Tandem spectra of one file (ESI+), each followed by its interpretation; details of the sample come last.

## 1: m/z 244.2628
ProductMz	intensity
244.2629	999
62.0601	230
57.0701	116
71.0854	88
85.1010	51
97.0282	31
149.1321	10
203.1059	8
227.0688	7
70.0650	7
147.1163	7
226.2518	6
C15H34NO+; most likely C15H33NO as [M+H]+. No structure assigned. tR 330 s.
Peak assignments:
  m/z 57.0701 C4H9+
  m/z 62.0601 C2H8NO+
  m/z 71.0854 C5H11+
  m/z 85.1010 C6H13+
  m/z 244.2629 C15H34NO+ precursor
Candidates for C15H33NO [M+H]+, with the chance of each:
  2-(tridecan-2-ylamino)ethanol, CCCCCCCCCCCC(C)NCCO 0.16
  something else 0.84

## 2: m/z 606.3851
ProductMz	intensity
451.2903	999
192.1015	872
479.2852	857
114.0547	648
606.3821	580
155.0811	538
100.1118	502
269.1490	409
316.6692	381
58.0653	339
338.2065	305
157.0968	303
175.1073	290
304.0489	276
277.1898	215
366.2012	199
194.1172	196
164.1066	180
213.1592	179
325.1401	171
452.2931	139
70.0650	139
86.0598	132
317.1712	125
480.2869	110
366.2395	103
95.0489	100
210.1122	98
C31H52N5O7+; most likely C31H51N5O7 as [M+H]+. No structure assigned. Class: Peptidomimetics. tR 333 s.
Peak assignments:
  m/z 58.0653 C3H8N+
  m/z 70.0650 C4H8N+
  m/z 86.0598 C4H8NO+
  m/z 95.0489 C6H7O+
  m/z 100.1118 C6H14N+
  m/z 114.0547 C5H8NO2+
  m/z 155.0811 C7H11N2O2+
  m/z 157.0968 C7H13N2O2+
  m/z 164.1066 C10H14NO+
  m/z 175.1073 C7H15N2O3+
  m/z 192.1015 C11H14NO2+
  m/z 194.1172 C11H16NO2+
  m/z 210.1122 C11H16NO3+
  m/z 213.1592 C11H21N2O2+
  m/z 269.1490 C13H21N2O4+
  m/z 277.1898 C16H25N2O2+
  m/z 317.1712 C14H25N2O6+
  m/z 325.1401 C18H19N3O3+•
  m/z 338.2065 C17H28N3O4+
  m/z 366.2012 C18H28N3O5+
  m/z 451.2903 C23H39N4O5+
  m/z 479.2852 C24H39N4O6+
  m/z 606.3821 C31H52N5O7+ precursor

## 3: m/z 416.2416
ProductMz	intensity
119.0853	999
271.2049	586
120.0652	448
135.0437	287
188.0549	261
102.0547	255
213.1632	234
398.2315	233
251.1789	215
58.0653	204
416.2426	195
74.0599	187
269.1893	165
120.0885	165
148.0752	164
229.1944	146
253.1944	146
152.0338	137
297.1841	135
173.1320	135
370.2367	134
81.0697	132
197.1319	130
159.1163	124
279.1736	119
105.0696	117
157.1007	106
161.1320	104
C24H34NO5+; most likely C24H33NO5 as [M+H]+. No structure assigned. tR 334 s.
Peak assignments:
  m/z 58.0653 C3H8N+
  m/z 74.0599 C3H8NO+
  m/z 81.0697 C6H9+
  m/z 102.0547 C4H8NO2+
  m/z 105.0696 C8H9+
  m/z 119.0853 C9H11+
  m/z 120.0652 C4H10NO3+
  m/z 135.0437 C8H7O2+
  m/z 148.0752 C9H10NO+
  m/z 152.0338 C7H6NO3+
  m/z 157.1007 C12H13+
  m/z 159.1163 C12H15+
  m/z 161.1320 C12H17+
  m/z 173.1320 C13H17+
  m/z 188.0549 C7H10NO5+
  m/z 197.1319 C15H17+
  m/z 213.1632 C16H21+
  m/z 229.1944 C17H25+
  m/z 251.1789 C19H23+
  m/z 253.1944 C19H25+
  m/z 269.1893 C19H25O+
  m/z 271.2049 C19H27O+
  m/z 279.1736 C20H23O+
  m/z 297.1841 C20H25O2+
  m/z 370.2367 C23H32NO3+ (CH2O2 lost)
  m/z 398.2315 C24H32NO4+ (H2O lost)
  m/z 416.2426 C24H34NO5+ precursor

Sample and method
MS platform: Q Exactive
Run type: pooled QC
Method: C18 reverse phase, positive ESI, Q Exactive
Data set: Chemical and Genetic Fungal Diversity
MassIVE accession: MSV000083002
